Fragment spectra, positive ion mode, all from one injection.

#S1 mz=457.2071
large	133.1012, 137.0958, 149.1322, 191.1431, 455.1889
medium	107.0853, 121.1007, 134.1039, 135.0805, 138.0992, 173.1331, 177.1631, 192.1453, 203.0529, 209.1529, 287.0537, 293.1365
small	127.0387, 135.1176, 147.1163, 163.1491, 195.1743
Ion C22H33O10+, likely [M+H]+ of C22H32O10; structure open. Estimated probability 0.94. RT = 4.2 min.
Possible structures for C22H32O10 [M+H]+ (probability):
  CC1=CC(=O)CC(C)(C)C1C=CC(C)OC1OC(COC(=O)CC(=O)O)C(O)C(O)C1O (in silico): 0.21
  something else: 0.79

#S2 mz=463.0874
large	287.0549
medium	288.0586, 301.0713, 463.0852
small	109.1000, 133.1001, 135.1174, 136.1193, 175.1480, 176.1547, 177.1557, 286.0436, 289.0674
Fragments: 301.0713 C16H13O6+, 287.0549 C15H11O6+. Ion formula C21H19O12+; adduct and structure open. Estimated probability 0.99. RT = 4.4 min.
Possible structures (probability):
  O=C(O)C1OC(Oc2cc3c(O)cc(O)cc3[o+]c2-c2ccc(O)c(O)c2)C(O)C(O)C1O as [M]+: 0.10
  O=C(O)C1OC(Oc2cc(O)c3cc(O)c(-c4ccc(O)c(O)c4)[o+]c3c2)C(O)C(O)C1O as [M]+: 0.05
  Luteolin 7-glucuronide, O=C(O)C1OC(Oc2cc(O)c3c(=O)cc(-c4ccc(O)c(O)c4)oc3c2)C(O)C(O)C1O as [M+H]+: 0.04
  something else: 0.81

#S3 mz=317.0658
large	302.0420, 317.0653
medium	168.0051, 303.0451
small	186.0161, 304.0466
Ion formula C16H13O7+; adduct and structure open. Estimated probability 1.00. RT = 4.6 min

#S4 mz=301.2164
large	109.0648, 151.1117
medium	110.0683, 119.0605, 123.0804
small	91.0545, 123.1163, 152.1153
Fragments: 151.1117 C10H15O+, 109.0648 C7H9O+. Ion formula C20H29O2+; adduct and structure open. Estimated probability 1.00. RT = 4.8 min

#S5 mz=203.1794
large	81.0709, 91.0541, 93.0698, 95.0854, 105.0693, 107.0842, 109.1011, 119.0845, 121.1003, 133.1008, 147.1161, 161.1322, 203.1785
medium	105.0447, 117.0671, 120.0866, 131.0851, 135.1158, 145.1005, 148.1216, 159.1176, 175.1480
Assigned ions: 147.1161 C11H15+, 105.0693 C8H9+. Ion formula C15H23+; adduct and structure open. Estimated probability 1.00. RT = 5.4 min

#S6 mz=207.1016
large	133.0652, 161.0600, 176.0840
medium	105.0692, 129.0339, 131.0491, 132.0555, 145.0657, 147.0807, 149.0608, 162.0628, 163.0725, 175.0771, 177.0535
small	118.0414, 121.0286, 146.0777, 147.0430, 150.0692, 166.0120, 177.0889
Fragments: 161.0600 C10H9O2+, 147.0807 C10H11O+, 133.0652 C9H9O+, 131.0491 C9H7O+, 129.0339 C9H5O+, 105.0692 C8H9+. Ion formula C12H15O3+; adduct and structure open. Estimated probability 1.00. RT = 5.5 min

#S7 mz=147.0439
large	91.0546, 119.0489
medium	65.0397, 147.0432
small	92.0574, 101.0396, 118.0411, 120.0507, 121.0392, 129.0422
Ion formula C9H7O2+; adduct and structure open. Estimated probability 1.00. RT = 5.5 min

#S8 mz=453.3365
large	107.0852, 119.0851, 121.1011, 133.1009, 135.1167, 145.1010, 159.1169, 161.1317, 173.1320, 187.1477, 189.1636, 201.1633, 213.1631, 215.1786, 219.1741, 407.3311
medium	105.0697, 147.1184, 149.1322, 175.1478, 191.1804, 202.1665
Assigned ions: 407.3311 C29H43O+, 219.1741 C15H23O+, 215.1786 C16H23+, 201.1633 C15H21+, 189.1636 C14H21+, 187.1477 C14H19+. Ion formula C30H45O3+; adduct and structure open. Class: Prenol lipids. Estimated probability 1.00. RT = 6.1 min

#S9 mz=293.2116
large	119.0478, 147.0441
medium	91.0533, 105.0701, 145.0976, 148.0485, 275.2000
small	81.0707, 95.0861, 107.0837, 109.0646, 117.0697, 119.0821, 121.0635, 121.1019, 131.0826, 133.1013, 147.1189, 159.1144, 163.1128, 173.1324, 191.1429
Peaks explained: 275.2000 C18H27O2+, 147.0441 C9H7O2+, 105.0701 C8H9+. Ion formula C18H29O3+; adduct and structure open. Estimated probability 0.99. RT = 6.6 min

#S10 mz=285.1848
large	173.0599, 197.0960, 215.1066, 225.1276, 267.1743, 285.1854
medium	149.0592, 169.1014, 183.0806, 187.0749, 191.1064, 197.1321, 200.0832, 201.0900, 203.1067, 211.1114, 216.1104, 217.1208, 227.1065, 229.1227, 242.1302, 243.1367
Fragment formulas: 267.1743 C19H23O+, 229.1227 C15H17O2+, 225.1276 C16H17O+, 215.1066 C14H15O2+, 197.0960 C14H13O+, 173.0599 C11H9O2+. Ion formula C19H25O2+; adduct and structure open. Estimated probability 1.00. RT = 6.6 min

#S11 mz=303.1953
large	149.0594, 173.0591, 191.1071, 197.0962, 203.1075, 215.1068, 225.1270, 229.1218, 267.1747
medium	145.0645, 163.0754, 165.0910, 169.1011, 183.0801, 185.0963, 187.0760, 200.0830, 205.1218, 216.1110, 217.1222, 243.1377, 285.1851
Fragment formulas: 229.1218 C15H17O2+, 225.1270 C16H17O+, 215.1068 C14H15O2+, 191.1071 C12H15O2+, 173.0591 C11H9O2+, 149.0594 C9H9O2+. Ion formula C19H27O3+; adduct and structure open. Estimated probability 1.00. RT = 6.7 min

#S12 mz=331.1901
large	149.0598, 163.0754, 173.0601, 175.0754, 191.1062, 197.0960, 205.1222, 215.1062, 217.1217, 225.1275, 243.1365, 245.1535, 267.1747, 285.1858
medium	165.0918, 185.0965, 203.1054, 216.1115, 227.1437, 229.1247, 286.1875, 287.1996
Assigned ions: 285.1858 C19H25O2+, 245.1535 C16H21O2+, 215.1062 C14H15O2+. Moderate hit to carnosol, CC(C)c1cc2c(c(O)c1O)C13CCCC(C)(C)C1CC2OC3=O; C20H26O4 as [M+H]+. The formula is firmer than the structure. RT = 7.1 min

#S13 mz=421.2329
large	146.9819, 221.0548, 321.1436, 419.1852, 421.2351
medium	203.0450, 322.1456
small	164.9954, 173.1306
Fragment formulas: 321.1436 C12H27NaO6P+, 146.9819 C2H5NaO4P+. Ion C18H39NaO7P+, likely [M+Na]+ of C18H39O7P; structure open. Estimated probability 0.96. RT = 7.3 min.
Possible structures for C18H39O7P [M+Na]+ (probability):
  Tri(butoxyethyl)phosphate, CCCCOCCOP(=O)(OCCOCCCC)OCCOCCCC: 0.17
  something else: 0.83

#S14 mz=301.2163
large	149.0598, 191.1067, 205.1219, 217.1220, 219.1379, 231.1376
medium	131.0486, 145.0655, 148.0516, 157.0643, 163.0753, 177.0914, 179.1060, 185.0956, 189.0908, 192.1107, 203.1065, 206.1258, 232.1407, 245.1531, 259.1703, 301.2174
Fragments: 205.1219 C13H17O2+, 191.1067 C12H15O2+. Ion formula C20H29O2+; adduct and structure open. Class: Prenol lipids. Estimated probability 1.00. RT = 7.5 min

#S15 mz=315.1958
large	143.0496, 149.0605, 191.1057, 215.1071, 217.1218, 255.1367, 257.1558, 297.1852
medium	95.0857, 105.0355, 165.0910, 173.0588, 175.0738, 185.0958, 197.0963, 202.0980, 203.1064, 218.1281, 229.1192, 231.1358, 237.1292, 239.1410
Assigned ions: 217.1218 C14H17O2+, 191.1057 C12H15O2+, 149.0605 C9H9O2+. Ion formula C20H27O3+; adduct and structure open. Estimated probability 1.00. RT = 7.6 min

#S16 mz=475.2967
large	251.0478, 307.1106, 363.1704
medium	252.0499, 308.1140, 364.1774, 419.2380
Assigned ions: 307.1106 C16H20O4P+, 251.0478 C12H12O4P+. Ion C28H44O4P+, likely [M+H]+ of C28H43O4P; structure open. Estimated probability 0.90. RT = 8.4 min.
Possible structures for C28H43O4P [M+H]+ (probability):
  bis(2,4-ditert-butylphenyl) hydrogen phosphate, CC(C)(C)c1ccc(OP(=O)(O)Oc2ccc(C(C)(C)C)cc2C(C)(C)C)c(C(C)(C)C)c1: 0.30
  bis(2,6-ditert-butylphenyl) hydrogen phosphate, CC(C)(C)c1cccc(C(C)(C)C)c1OP(=O)(O)Oc1c(C(C)(C)C)cccc1C(C)(C)C: 0.07
  CC(C)(C)CC(C)(C)c1ccc(OP(=O)(O)Oc2ccc(C(C)(C)CC(C)(C)C)cc2)cc1: 0.04
  bis(3,5-ditert-butylphenyl) hydrogen phosphate, CC(C)(C)c1cc(OP(=O)(O)Oc2cc(C(C)(C)C)cc(C(C)(C)C)c2)cc(C(C)(C)C)c1: 0.03
  something else: 0.56

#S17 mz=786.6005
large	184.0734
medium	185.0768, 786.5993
Fragments are those of a phosphatidylcholine. Mass fits PC 36:2, C44H84NO8P, as [M+H]+. RT = 10.5 min

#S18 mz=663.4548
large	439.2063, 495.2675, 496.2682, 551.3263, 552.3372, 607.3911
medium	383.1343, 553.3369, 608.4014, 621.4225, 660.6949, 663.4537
Losses: C4H8 (butene) to 607.3911. Neutral formula C42H63O4P ([M+H]+); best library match Tris(2,4-di-tert-butylphenyl)phosphate, SMILES CC(C)(C)c1ccc(OP(=O)(Oc2ccc(C(C)(C)C)cc2C(C)(C)C)Oc2ccc(C(C)(C)C)cc2C(C)(C)C)c(C(C)(C)C)c1. RT = 11.9 min

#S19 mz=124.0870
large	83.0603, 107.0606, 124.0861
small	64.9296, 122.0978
Fragment formulas: 107.0606 C6H7N2+, 83.0603 C4H7N2+. Ion formula C6H10N3+; adduct and structure open. Estimated probability 1.00. RT = 13.1 min

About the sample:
Source given for the study: food metagenome
Instrument: maXis
Study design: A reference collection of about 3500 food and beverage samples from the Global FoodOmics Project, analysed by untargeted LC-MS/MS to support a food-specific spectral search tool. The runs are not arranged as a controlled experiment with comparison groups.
Extract: ethanol
Method: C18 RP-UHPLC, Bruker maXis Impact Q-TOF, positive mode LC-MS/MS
Material: food and beverage
Data set: Global Foodomics dataset 3500
Repository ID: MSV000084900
